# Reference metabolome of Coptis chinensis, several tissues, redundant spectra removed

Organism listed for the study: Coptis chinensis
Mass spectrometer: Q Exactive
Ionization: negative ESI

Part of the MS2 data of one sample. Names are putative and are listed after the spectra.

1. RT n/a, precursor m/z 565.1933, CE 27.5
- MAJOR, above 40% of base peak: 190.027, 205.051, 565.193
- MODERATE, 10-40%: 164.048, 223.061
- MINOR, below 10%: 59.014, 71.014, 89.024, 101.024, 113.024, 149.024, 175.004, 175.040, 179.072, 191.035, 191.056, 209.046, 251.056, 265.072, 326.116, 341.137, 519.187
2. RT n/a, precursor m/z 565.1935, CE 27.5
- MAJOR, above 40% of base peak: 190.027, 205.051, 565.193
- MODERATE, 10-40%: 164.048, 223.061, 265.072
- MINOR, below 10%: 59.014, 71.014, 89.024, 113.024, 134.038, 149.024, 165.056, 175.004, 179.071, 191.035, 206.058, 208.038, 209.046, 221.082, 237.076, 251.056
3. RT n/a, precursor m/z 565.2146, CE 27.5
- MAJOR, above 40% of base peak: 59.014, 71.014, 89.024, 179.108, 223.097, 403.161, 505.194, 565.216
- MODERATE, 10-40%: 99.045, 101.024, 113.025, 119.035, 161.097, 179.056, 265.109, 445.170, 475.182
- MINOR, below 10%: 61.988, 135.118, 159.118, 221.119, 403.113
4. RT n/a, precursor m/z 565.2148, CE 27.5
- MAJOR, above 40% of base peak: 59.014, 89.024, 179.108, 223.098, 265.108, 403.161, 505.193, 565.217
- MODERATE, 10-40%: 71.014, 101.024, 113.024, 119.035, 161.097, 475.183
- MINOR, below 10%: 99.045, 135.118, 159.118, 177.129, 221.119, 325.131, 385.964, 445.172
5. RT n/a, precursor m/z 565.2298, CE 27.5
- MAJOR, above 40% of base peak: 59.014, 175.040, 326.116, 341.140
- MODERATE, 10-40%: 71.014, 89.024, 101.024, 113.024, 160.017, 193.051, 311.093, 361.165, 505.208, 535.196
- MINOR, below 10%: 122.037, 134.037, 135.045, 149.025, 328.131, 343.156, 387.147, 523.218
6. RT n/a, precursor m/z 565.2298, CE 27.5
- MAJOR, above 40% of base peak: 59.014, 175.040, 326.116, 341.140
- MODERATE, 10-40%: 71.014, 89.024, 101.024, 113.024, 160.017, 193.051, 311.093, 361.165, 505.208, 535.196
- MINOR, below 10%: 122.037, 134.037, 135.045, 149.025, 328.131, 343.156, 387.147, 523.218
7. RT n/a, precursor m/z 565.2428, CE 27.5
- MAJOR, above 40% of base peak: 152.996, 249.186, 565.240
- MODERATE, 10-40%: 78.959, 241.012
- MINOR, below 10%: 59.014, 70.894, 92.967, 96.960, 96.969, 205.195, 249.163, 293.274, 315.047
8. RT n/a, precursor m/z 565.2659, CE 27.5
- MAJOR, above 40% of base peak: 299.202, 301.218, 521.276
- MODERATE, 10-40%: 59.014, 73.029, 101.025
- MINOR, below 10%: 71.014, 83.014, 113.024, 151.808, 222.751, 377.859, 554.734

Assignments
1 (565.1933): The ion is C27H33O13-. Estimated probability 1.00.
Annotated peaks: 59.014 = C2H3O2- | 71.014 = C3H3O2- | 89.024 = C3H5O3- | 101.024 = C4H5O3- | 113.024 = C5H5O3- | 149.024 = C8H5O3- | 164.048 = C9H8O3-• | 179.072 = C10H11O3- | 190.027 = C10H6O4-• | 191.035 = C10H7O4- | 191.056 = C7H11O6- | 205.051 = C11H9O4- | 209.046 = C10H9O5- | 223.061 = C11H11O5- | 519.187 = C26H31O11- loss of CH2O2 | 565.193 = C27H33O13- (precursor)
2 (565.1935): The ion is C27H33O13-.
Annotated peaks: 59.014 = C2H3O2- | 71.014 = C3H3O2- | 89.024 = C3H5O3- | 149.024 = C8H5O3- | 164.048 = C9H8O3-• | 179.071 = C10H11O3- | 190.027 = C10H6O4-• | 191.035 = C10H7O4- | 205.051 = C11H9O4- | 209.046 = C10H9O5- | 221.082 = C12H13O4- | 223.061 = C11H11O5- | 237.076 = C12H13O5- | 251.056 = C12H11O6- | 265.072 = C13H13O6- | 565.193 = C27H33O13- (precursor)
3 (565.2146): The ion is C24H37O15-.
Annotated peaks: 59.014 = C2H3O2- | 71.014 = C3H3O2- | 89.024 = C3H5O3- | 99.045 = C5H7O2- | 101.024 = C4H5O3- | 113.025 = C5H5O3- | 119.035 = C4H7O4- | 135.118 = C10H15- | 159.118 = C12H15- | 161.097 = C11H13O- | 179.056 = C6H11O6- | 179.108 = C11H15O2- | 221.119 = C13H17O3- | 223.097 = C12H15O4- | 265.109 = C14H17O5- | 403.161 = C18H27O10- loss of C6H10O5 | 475.182 = C21H31O12- loss of C3H6O3 | 505.194 = C22H33O13- loss of C2H4O2 | 565.216 = C24H37O15- (precursor)
4 (565.2148): The ion is C24H37O15-.
Annotated peaks: 59.014 = C2H3O2- | 71.014 = C3H3O2- | 89.024 = C3H5O3- | 99.045 = C5H7O2- | 101.024 = C4H5O3- | 113.024 = C5H5O3- | 119.035 = C4H7O4- | 135.118 = C10H15- | 159.118 = C12H15- | 161.097 = C11H13O- | 177.129 = C12H17O- | 179.108 = C11H15O2- | 221.119 = C13H17O3- | 223.098 = C12H15O4- | 265.108 = C14H17O5- | 325.131 = C16H21O7- | 403.161 = C18H27O10- loss of C6H10O5 | 445.172 = C20H29O11- loss of C4H8O4 | 475.183 = C21H31O12- loss of C3H6O3 | 505.193 = C22H33O13- loss of C2H4O2 | 565.217 = C24H37O15- (precursor)
5 (565.2298): The ion is C28H37O12-.
Annotated peaks: 59.014 = C2H3O2- | 71.014 = C3H3O2- | 89.024 = C3H5O3- | 101.024 = C4H5O3- | 113.024 = C5H5O3- | 135.045 = C8H7O2- | 149.025 = C8H5O3- | 175.040 = C10H7O3- | 193.051 = C10H9O4- | 311.093 = C18H15O5- | 326.116 = C19H18O5-• | 341.140 = C20H21O5- | 343.156 = C20H23O5- | 361.165 = C20H25O6- | 505.208 = C26H33O10- loss of C2H4O2 | 523.218 = C26H35O11- loss of C2H2O
6 (565.2298): The ion is C28H37O12-.
Annotated peaks: 59.014 = C2H3O2- | 71.014 = C3H3O2- | 89.024 = C3H5O3- | 101.024 = C4H5O3- | 113.024 = C5H5O3- | 135.045 = C8H7O2- | 149.025 = C8H5O3- | 175.040 = C10H7O3- | 193.051 = C10H9O4- | 311.093 = C18H15O5- | 326.116 = C19H18O5-• | 341.140 = C20H21O5- | 343.156 = C20H23O5- | 361.165 = C20H25O6- | 505.208 = C26H33O10- loss of C2H4O2 | 523.218 = C26H35O11- loss of C2H2O
7 (565.2428): Lipid: LPI 16:3 (C25H43O12P, [M-H]-). The chain is known only by its carbons and double bonds.
Annotated peaks: 59.014 = C2H3O2- | 78.959 = O3P- | 96.969 = H2O4P- | 152.996 = C3H6O5P- | 241.012 = C6H10O8P- | 249.163 = C12H26O3P- | 249.186 = C16H25O2- | 565.240 = C25H42O12P- (precursor)
8 (565.2659): C29H41O11-; most likely C29H42O11 as [M-H]-. No structure assigned.
Annotated peaks: 59.014 = C2H3O2- | 71.014 = C3H3O2- | 73.029 = C3H5O2- | 101.025 = C4H5O3- | 299.202 = C20H27O2- | 301.218 = C20H29O2- | 521.276 = C28H41O9- loss of CO2
